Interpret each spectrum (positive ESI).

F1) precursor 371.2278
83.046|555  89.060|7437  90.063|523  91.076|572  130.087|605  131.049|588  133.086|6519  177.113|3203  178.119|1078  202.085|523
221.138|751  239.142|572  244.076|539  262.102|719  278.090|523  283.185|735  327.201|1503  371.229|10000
Composition C16H35O9+; not identified further. Retention time: 2.3 min.
Assigned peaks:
- 371.229 = precursor
- 327.201 = C14H31O8+
- 221.138 = C10H21O5+
- 133.086 = C6H13O3+
- 131.049 = C9H7O+
- 91.076 = C4H11O2+
- 89.060 = C4H9O2+

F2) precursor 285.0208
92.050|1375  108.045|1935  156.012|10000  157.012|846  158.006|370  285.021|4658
[M+H]+ of C10H9ClN4O2S: Sulfachloropyridazine, Nc1ccc(S(=O)(=O)Nc2ccc(Cl)nn2)cc1. Likely class: Benzene and substituted derivatives. Retention time: 2.6 min.
Assigned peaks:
- 285.021 = precursor
- 156.012 = C6H6NO2S+ (*S(=O)(=O)c1ccc(N)cc1)
- 108.045 = C6H6NO+
- 92.050 = C6H6N+ (*c1ccc(N)cc1)
Structure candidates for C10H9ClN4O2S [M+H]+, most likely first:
- Sulfachloropyridazine, Nc1ccc(S(=O)(=O)Nc2ccc(Cl)nn2)cc1, p=0.91
- Sulfaclozine, Nc1ccc(S(=O)(=O)Nc2cncc(Cl)n2)cc1, p=0.04
- none of these, p=0.05

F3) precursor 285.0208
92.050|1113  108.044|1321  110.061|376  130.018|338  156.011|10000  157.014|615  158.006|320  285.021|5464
[M+H]+ of C10H9ClN4O2S: Sulfachloropyridazine, Nc1ccc(S(=O)(=O)Nc2ccc(Cl)nn2)cc1. Retention time: 2.6 min.
Assigned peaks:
- 285.021 = precursor
- 156.011 = C6H6NO2S+ (*S(=O)(=O)c1ccc(N)cc1)
- 108.044 = C6H6NO+
- 92.050 = C6H6N+ (*c1ccc(N)cc1)
Structure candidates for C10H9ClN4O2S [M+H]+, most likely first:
- Sulfachloropyridazine, Nc1ccc(S(=O)(=O)Nc2ccc(Cl)nn2)cc1, p=0.91
- Sulfaclozine, Nc1ccc(S(=O)(=O)Nc2cncc(Cl)n2)cc1, p=0.04
- none of these, p=0.05

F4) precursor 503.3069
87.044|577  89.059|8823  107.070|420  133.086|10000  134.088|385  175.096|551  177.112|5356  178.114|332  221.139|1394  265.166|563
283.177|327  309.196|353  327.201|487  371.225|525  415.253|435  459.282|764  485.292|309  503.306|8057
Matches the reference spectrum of undecaethylene glycol. Formula C22H46O12, ion [M+H]+, structure OCCOCCOCCOCCOCCOCCOCCOCCOCCOCCOCCO. Class: Organic oxygen compounds > Organooxygen compounds. Retention time: 2.6 min.
Assigned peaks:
- 503.306 = precursor
- 327.201 = C14H31O8+ (*OCCOCCOCCOCCOCCOCCOCCO)
- 221.139 = C10H21O5+ (*CCOCCOCCOCCOCCO)
- 177.112 = C8H17O4+ (*CCOCCOCCOCCO)
- 175.096 = C8H15O4+
- 133.086 = C6H13O3+ (*CCOCCOCCO)
- 107.070 = C4H11O3+ (*OCCOCCO)
- 89.059 = C4H9O2+ (*CCOCCO)
- 87.044 = C4H7O2+

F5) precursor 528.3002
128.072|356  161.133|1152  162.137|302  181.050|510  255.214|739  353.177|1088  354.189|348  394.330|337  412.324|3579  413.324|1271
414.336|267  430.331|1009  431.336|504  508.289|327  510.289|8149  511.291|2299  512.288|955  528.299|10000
Ion C27H46NO7S+, likely [M+H]+ of C27H45NO7S; structure open. Likely class: Steroids and steroid derivatives. Retention time: 3.0 min.
Assigned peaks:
- 528.299 = precursor
- 510.289 = C27H44NO6S+
- 430.331 = C27H44NO3+
- 412.324 = C24H46NO2S+
- 394.330 = C24H44NO3+
- 353.177 = C19H29O4S+
- 255.214 = C16H31S+
- 181.050 = C9H9O4+
- 161.133 = C12H17+

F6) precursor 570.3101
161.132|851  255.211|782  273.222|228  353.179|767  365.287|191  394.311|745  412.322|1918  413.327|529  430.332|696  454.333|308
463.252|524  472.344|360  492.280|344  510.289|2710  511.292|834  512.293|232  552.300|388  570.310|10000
Ion C29H48NO8S+, likely [M+H]+ of C29H47NO8S; structure open. Retention time: 3.6 min.
Assigned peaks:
- 570.310 = precursor
- 552.300 = C29H46NO7S+
- 510.289 = C27H44NO6S+
- 463.252 = C26H39O5S+
- 430.332 = C27H44NO3+
- 412.322 = C27H42NO2+
- 394.311 = C27H40NO+
- 365.287 = C23H41OS+
- 353.179 = C19H29O4S+
- 273.222 = C19H29O+
- 255.211 = C19H27+
- 161.132 = C12H17+

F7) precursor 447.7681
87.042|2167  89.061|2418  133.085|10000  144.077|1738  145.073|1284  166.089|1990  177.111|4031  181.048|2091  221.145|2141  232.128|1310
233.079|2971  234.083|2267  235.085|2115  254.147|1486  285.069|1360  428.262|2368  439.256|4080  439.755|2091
Unknown. Retention time: 3.2 min.

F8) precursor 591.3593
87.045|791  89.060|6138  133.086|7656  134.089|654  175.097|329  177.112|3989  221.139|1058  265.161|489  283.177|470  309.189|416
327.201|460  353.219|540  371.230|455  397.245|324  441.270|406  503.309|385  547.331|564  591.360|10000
[M+H]+ of C26H54O14: HO-PEG13-OH, OCCOCCOCCOCCOCCOCCOCCOCCOCCOCCOCCOCCOCCO. Likely class: Organooxygen compounds. Retention time: 2.8 min.
Assigned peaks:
- 591.360 = precursor
- 547.331 = C24H51O13+
- 441.270 = C20H41O10+ (*CCOCCOCCOCCOCCOCCOCCOCCOCCOCCO)
- 327.201 = C14H31O8+ (*OCCOCCOCCOCCOCCOCCOCCO)
- 221.139 = C10H21O5+ (*CCOCCOCCOCCOCCO)
- 177.112 = C8H17O4+ (*CCOCCOCCOCCO)
- 133.086 = C6H13O3+ (*CCOCCOCCO)
- 89.060 = C4H9O2+ (*CCOCCO)
- 87.045 = C4H7O2+
Structure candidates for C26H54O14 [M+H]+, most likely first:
- HO-PEG13-OH, OCCOCCOCCOCCOCCOCCOCCOCCOCCOCCOCCOCCOCCO, p=0.93
- none of these, p=0.07

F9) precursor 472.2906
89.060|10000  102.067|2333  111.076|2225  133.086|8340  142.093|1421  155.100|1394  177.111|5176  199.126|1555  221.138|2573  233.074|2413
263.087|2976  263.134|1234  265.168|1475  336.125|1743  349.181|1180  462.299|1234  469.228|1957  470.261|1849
Composition C24H42NO8+; not identified further. Retention time: 3.3 min.
Assigned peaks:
- 265.168 = C15H23NO3+•
- 221.138 = C10H21O5+
- 177.111 = C8H17O4+
- 133.086 = C6H13O3+
- 89.060 = C4H9O2+

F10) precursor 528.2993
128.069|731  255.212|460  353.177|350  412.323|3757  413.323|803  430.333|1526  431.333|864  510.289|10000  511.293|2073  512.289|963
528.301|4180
Ion C27H46NO7S+, likely [M+H]+ of C27H45NO7S; structure open. Likely class: Steroids and steroid derivatives. Retention time: 3.0 min.
Assigned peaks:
- 528.301 = precursor
- 510.289 = C27H44NO6S+
- 412.323 = C24H46NO2S+

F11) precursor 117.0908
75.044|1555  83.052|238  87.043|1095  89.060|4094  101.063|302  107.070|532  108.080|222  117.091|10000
Ion C6H13O2+, likely [M+H]+ of C6H12O2; structure open. Likely class: Fatty Acyls. Retention time: 3.3 min.
Assigned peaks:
- 117.091 = precursor
- 89.060 = C4H9O2+
- 87.043 = C4H7O2+
- 75.044 = C3H7O2+
Structure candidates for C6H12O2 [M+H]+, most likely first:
- hexanoate, CCCCCC(=O)O, p=0.37
- 4-Methylvaleric acid, CC(C)CCC(=O)O, p=0.07
- 2-Methylvaleric Acid, CCCC(C)C(=O)O, p=0.04
- 2,2-dimethylbutyric acid, CCC(C)(C)C(=O)O, p=0.03
- 2-ethylbutyric acid, CCC(CC)C(=O)O, p=0.03
- none of these, p=0.46

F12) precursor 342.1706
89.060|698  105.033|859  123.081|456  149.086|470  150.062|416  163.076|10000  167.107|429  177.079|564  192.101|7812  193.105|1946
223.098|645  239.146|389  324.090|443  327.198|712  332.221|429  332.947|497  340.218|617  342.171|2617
Composition C20H24NO4+; not identified further. Retention time: 2.2 min.
Assigned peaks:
- 342.171 = precursor
- 167.107 = C10H15O2+
- 163.076 = C10H11O2+
- 105.033 = C7H5O+

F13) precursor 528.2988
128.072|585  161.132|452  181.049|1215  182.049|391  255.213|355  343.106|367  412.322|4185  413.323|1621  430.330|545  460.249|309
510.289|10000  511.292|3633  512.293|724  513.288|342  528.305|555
Ion C27H46NO7S+, likely [M+H]+ of C27H45NO7S; structure open. Likely class: Steroids and steroid derivatives. Retention time: 3.0 min.
Assigned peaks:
- 528.305 = precursor
- 510.289 = C27H44NO6S+
- 430.330 = C27H44NO3+
- 181.049 = C9H9O4+
- 161.132 = C12H17+

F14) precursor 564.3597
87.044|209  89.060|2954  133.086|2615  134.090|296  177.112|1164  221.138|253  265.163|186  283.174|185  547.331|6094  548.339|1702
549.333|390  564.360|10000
Formula C24H50O13, ion [M+NH4]+. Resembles dodecaethylene glycol (O(CCOCCOCCO)CCOCCOCCOCCOCCOCCOCCOCCOCCO) but not peak for peak; possibly an isomer. (Organic oxygen compounds > Organooxygen compounds). Retention time: 2.7 min.
Assigned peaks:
- 564.360 = precursor
- 547.331 = C24H51O13+
- 221.138 = C10H21O5+
- 177.112 = C8H17O4+
- 133.086 = C6H13O3+
- 89.060 = C4H9O2+
- 87.044 = C4H7O2+

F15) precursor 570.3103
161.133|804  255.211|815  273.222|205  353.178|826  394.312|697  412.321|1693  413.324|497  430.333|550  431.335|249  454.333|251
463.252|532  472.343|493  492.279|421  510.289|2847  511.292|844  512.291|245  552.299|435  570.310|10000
Ion C29H48NO8S+, likely [M+H]+ of C29H47NO8S; structure open. Likely class: Steroids and steroid derivatives. Retention time: 3.6 min.
Assigned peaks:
- 570.310 = precursor
- 552.299 = C29H46NO7S+
- 510.289 = C27H44NO6S+
- 492.279 = C27H42NO5S+
- 472.343 = C29H46NO4+
- 463.252 = C26H39O5S+
- 454.333 = C26H48NO3S+
- 412.321 = C27H42NO2+
- 353.178 = C19H29O4S+
- 273.222 = C19H29O+
- 255.211 = C19H27+
- 161.133 = C12H17+

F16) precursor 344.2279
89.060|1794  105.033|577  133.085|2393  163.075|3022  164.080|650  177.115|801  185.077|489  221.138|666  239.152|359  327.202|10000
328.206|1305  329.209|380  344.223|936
[M+NH4]+ of C14H30O8: heptaethylene glycol, OCCOCCOCCOCCOCCOCCOCCO. Retention time: 2.1 min.
Assigned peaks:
- 327.202 = C14H31O8+
- 163.075 = C10H11O2+
- 133.085 = C6H13O3+ (*CCOCCOCCO)
- 105.033 = C7H5O+
- 89.060 = C4H9O2+ (*CCOCCO)
Structure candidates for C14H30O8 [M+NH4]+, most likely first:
- heptaethylene glycol, OCCOCCOCCOCCOCCOCCOCCO, p=0.91
- none of these, p=0.09

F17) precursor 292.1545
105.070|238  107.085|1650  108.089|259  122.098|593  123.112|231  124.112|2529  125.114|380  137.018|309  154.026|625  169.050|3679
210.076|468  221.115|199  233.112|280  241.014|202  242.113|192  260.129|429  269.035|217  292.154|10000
Composition C16H22NO4+; not identified further. Retention time: 2.4 min.
Assigned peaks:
- 292.154 = precursor
- 260.129 = C15H18NO3+
- 210.076 = C10H12NO4+
- 169.050 = C8H9O4+
- 154.026 = C7H6O4+•
- 124.112 = C8H14N+
- 107.085 = C8H11+
- 105.070 = C8H9+

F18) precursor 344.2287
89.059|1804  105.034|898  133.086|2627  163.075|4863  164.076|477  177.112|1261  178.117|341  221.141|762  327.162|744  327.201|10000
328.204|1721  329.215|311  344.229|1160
[M+NH4]+ of C14H30O8: heptaethylene glycol, OCCOCCOCCOCCOCCOCCOCCO. Retention time: 2.1 min.
Assigned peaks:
- 344.229 = precursor
- 327.201 = C14H31O8+
- 177.112 = C8H17O4+ (*CCOCCOCCOCCO)
- 163.075 = C10H11O2+
- 133.086 = C6H13O3+ (*CCOCCOCCO)
- 105.034 = C7H5O+
- 89.059 = C4H9O2+ (*CCOCCO)
Structure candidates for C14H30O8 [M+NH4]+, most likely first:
- heptaethylene glycol, OCCOCCOCCOCCOCCOCCOCCO, p=0.91
- none of these, p=0.09

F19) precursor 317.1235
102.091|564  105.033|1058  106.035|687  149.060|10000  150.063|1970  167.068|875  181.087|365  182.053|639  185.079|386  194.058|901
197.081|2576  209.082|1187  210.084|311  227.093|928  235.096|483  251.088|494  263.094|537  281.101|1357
Composition C14H21O8+; not identified further. Possibly formed in the source. Retention time: 2.1 min.
Assigned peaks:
- 281.101 = C14H17O6+
- 235.096 = C13H15O4+
- 197.081 = C10H13O4+
- 149.060 = C9H9O2+
- 105.033 = C7H5O+

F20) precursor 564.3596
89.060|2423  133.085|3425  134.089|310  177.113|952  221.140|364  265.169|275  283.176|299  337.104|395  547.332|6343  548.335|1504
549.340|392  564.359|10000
[M+NH4]+ of C24H50O13: dodecaethylene glycol, OCCOCCOCCOCCOCCOCCOCCOCCOCCOCCOCCOCCO. Likely class: Organooxygen compounds. Retention time: 2.7 min.
Assigned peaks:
- 564.359 = precursor
- 547.332 = C24H51O13+
- 283.176 = C12H27O7+ (*OCCOCCOCCOCCOCCOCCO)
- 177.113 = C8H17O4+ (*CCOCCOCCOCCO)
- 133.085 = C6H13O3+ (*CCOCCOCCO)
- 89.060 = C4H9O2+ (*CCOCCO)
Structure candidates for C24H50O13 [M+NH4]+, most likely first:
- dodecaethylene glycol, OCCOCCOCCOCCOCCOCCOCCOCCOCCOCCOCCOCCO, p=0.95
- none of these, p=0.05

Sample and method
Sample origin: Homo sapiens
MS platform: maXis
Preparation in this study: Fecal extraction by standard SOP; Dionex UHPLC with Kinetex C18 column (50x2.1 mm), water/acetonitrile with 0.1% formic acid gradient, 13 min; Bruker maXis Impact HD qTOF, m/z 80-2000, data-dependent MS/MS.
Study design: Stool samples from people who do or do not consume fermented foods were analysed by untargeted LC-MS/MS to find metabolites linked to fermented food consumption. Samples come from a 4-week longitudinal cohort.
This injection: material: feces
Project: Danone fermentation study
